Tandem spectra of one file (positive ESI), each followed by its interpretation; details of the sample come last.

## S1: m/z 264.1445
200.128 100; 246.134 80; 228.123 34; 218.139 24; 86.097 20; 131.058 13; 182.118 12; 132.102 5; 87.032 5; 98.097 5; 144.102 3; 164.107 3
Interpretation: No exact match. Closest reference: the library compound, CC(C)CC(NC(C=O)C(O)C(O)C(O)CO)C(=O)O ([M+H]+ 294.1547), shifted by -30.0106 (-CH2O). Likely C11H21NO6, observed as [M+H]+. Treat the relationship as a lead only. RT 0.5 min.

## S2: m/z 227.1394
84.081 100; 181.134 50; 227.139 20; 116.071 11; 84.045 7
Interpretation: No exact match. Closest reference: gamma-L-Glutamyl-L-pipecolic acid, NC(CCC(=O)N1CCCCC1C(=O)O)C(=O)O ([M+H]+ 259.1288), shifted by -31.9898 (-O2). Formula C11H18N2O3, [M+H]+. The formula is firmer than the structure. RT 0.6 min.

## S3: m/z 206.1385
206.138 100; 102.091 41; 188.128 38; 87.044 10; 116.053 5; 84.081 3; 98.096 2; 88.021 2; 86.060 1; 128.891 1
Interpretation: C9H20NO4+; most likely C9H19NO4 as [M+H]+. No structure assigned. RT 0.6 min.

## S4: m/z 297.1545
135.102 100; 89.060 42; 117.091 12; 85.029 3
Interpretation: Tentative composition C12H25O8+. RT 0.8 min.

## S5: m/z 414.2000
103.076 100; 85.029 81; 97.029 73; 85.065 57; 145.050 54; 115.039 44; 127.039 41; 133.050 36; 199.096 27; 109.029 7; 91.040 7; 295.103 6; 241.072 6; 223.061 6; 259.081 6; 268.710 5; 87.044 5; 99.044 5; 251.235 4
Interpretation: C16H32NO11+; most likely C16H28O11 as [M+NH4]+. No structure assigned. RT 0.8 min.
Ranked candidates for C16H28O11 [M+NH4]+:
  CC(=O)CC(C)OC1OC(COC2OCC(O)C(O)C2O)C(O)C(O)C1O (in silico) (0.13)
  CCC(C)C(=O)OC1OC(COC2OCC(O)C(O)C2O)C(O)C(O)C1O (0.05)
  something else (0.82)

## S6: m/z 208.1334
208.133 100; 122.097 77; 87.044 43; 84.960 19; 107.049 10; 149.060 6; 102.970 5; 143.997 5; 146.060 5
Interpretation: Composition C12H18NO2+; not identified further. RT 0.8 min.

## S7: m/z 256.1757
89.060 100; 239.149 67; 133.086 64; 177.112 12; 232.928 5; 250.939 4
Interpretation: Best structure, with high confidence: pentaethylene glycol, OCCOCCOCCOCCOCCO (C10H22O6, [M+NH4]+). Likely class: Organooxygen compounds. RT 1.0 min.
Ranked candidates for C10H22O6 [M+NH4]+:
  pentaethylene glycol, OCCOCCOCCOCCOCCO (0.91)
  something else (0.09)

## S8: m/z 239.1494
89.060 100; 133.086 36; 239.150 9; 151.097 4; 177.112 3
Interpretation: Composition C10H23O6+; not identified further. Likely class: Organooxygen compounds. RT 1.0 min.

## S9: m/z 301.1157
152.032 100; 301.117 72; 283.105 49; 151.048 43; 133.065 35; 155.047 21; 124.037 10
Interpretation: C14H18N2NaO4+; most likely C14H18N2O4 as [M+Na]+. No structure assigned. Likely class: Carboxylic acids and derivatives. RT 1.4 min.
Ranked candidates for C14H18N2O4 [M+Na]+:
  NC(=O)CCC(NCC=Cc1ccc(O)cc1)C(=O)O (in silico) (0.09)
  NC(CCC(=O)NC1c2ccccc2CC1O)C(=O)O (in silico) (0.04)
  something else (0.87)

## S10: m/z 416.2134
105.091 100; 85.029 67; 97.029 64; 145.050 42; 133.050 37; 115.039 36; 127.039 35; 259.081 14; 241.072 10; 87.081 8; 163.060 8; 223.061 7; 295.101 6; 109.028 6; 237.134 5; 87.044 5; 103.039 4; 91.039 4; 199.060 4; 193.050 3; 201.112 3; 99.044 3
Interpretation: C16H34NO11+; most likely C16H30O11 as [M+NH4]+. No structure assigned. Likely class: Fatty Acyls. RT 1.5 min.

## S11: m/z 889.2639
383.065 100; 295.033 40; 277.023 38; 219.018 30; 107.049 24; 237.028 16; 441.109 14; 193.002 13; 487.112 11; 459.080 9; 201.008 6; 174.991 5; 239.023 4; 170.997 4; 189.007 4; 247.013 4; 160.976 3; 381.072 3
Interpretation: Not annotated. RT 1.6 min.

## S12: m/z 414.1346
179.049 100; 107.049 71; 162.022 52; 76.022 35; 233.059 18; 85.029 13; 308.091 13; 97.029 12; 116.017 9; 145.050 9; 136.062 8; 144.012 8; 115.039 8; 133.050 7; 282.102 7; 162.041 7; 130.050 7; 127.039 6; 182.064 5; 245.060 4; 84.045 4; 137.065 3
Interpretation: C17H24N3O7S+; most likely C17H23N3O7S as [M+H]+. No structure assigned. Likely class: Carboxylic acids and derivatives. RT 1.7 min.

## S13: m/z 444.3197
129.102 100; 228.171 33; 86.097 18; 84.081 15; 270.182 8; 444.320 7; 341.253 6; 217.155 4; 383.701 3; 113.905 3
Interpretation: C21H42N5O5+; most likely C21H41N5O5 as [M+H]+. No structure assigned. RT 1.9 min.

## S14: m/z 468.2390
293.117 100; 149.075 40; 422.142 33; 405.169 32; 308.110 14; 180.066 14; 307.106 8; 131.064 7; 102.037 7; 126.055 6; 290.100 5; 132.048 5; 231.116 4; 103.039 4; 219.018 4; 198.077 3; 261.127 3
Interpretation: No confident match or formula. RT 2.0 min.

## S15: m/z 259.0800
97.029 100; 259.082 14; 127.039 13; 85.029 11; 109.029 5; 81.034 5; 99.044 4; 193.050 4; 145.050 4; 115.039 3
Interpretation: Composition C11H15O7+; not identified further. RT 2.0 min.
Ranked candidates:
  Ranunculin, O=C1C=CC(COC2OC(CO)C(O)C(O)C2O)O1 as [M+H-H2O]+ (0.19)
  O=CCC1OCC2OC3OC(CC=O)OC3C2O1 as [M+H]+ (0.09)
  Protoanemonin hydrate glucoside, CC1(OC2OC(CO)C(O)C(O)C2O)C=CC(=O)O1 as [M+H-H2O]+ (0.03)
  something else (0.69)

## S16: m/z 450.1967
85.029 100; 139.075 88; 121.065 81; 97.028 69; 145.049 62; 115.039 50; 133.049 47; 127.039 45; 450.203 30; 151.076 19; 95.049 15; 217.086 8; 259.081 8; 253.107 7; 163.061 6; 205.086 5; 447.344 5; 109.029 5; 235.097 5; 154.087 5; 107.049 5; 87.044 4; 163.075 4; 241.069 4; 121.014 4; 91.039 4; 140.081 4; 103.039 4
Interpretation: C19H32NO11+; most likely C19H28O11 as [M+NH4]+. No structure assigned. RT 2.1 min.
Ranked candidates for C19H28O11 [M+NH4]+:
  OCCc1ccc(OC2OC(COC3OCC(O)C(O)C3O)C(O)C(O)C2O)cc1 (0.07)
  OCC1OC(OCCc2ccc(O)cc2)C(OC2OCC(O)C(O)C2O)C(O)C1O (0.04)
  something else (0.89)

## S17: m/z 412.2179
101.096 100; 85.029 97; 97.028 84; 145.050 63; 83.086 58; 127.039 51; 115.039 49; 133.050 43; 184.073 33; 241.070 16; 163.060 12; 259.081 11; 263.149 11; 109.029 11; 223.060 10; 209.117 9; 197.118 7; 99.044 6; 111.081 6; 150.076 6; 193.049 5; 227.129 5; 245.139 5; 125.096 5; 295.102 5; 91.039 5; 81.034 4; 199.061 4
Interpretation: Formula only (level 4): C17H30O10, [M+NH4]+. RT 2.1 min.

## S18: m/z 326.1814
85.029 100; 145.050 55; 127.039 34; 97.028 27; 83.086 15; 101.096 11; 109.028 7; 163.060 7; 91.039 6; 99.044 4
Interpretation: C13H28NO8+; most likely C13H24O8 as [M+NH4]+. No structure assigned. Likely class: Fatty Acyls. RT 2.2 min.

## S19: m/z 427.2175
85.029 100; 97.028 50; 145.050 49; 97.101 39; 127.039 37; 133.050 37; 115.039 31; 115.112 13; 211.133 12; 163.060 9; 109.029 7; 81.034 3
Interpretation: C18H35O11+; most likely C18H34O11 as [M+H]+. No structure assigned. Likely class: Fatty Acyls. RT 2.3 min.

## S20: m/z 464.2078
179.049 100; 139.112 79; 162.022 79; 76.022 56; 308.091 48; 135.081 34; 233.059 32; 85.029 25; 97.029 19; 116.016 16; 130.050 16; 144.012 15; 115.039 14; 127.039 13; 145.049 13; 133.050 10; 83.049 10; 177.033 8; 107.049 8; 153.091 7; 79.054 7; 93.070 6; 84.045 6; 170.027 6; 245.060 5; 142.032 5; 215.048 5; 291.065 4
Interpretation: Formula C19H33N3O8S, ion [M+H]+. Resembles 4-hydroxynonenal glutathione (CCCCCC(O)C(CC=O)SCC(NC(=O)CCC(N)C(=O)O)C(=O)NCC(=O)O) but not peak for peak; possibly an isomer. Belongs to Organic acids and derivatives / Carboxylic acids and derivatives. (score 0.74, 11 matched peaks). RT 2.4 min.

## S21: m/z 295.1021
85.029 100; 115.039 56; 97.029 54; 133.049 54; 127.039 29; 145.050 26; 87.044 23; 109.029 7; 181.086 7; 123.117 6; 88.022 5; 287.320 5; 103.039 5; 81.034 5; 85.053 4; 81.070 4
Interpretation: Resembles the [M+H]+ spectrum of 4,4-dimethyl-3-[(2S,3R,4S,5S,6R)-3,4,5-trihydroxy-6-(hydroxymethyl)oxan-2-yl]oxyoxolan-2-one (CC1(C)COC(=O)C1OC1OC(CO)C(O)C(O)C1O, m/z 293.1231); the precursor differs by +O -CH2. So [M+H]+ of C11H18O9. The scaffold is a hypothesis. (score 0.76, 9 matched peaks). RT 2.5 min.

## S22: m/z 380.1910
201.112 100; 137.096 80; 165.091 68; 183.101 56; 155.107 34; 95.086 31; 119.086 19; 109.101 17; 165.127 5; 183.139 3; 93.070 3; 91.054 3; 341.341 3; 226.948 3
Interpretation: C16H30NO9+; most likely C16H26O9 as [M+NH4]+. No structure assigned. RT 2.5 min.

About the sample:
Species: Cucumis melo
Mass spectrometer: Q Exactive
Sample: material: root, start section; time: 5 days
Project: bacterized roots
Keywords: Bacterized melon roots
Accession: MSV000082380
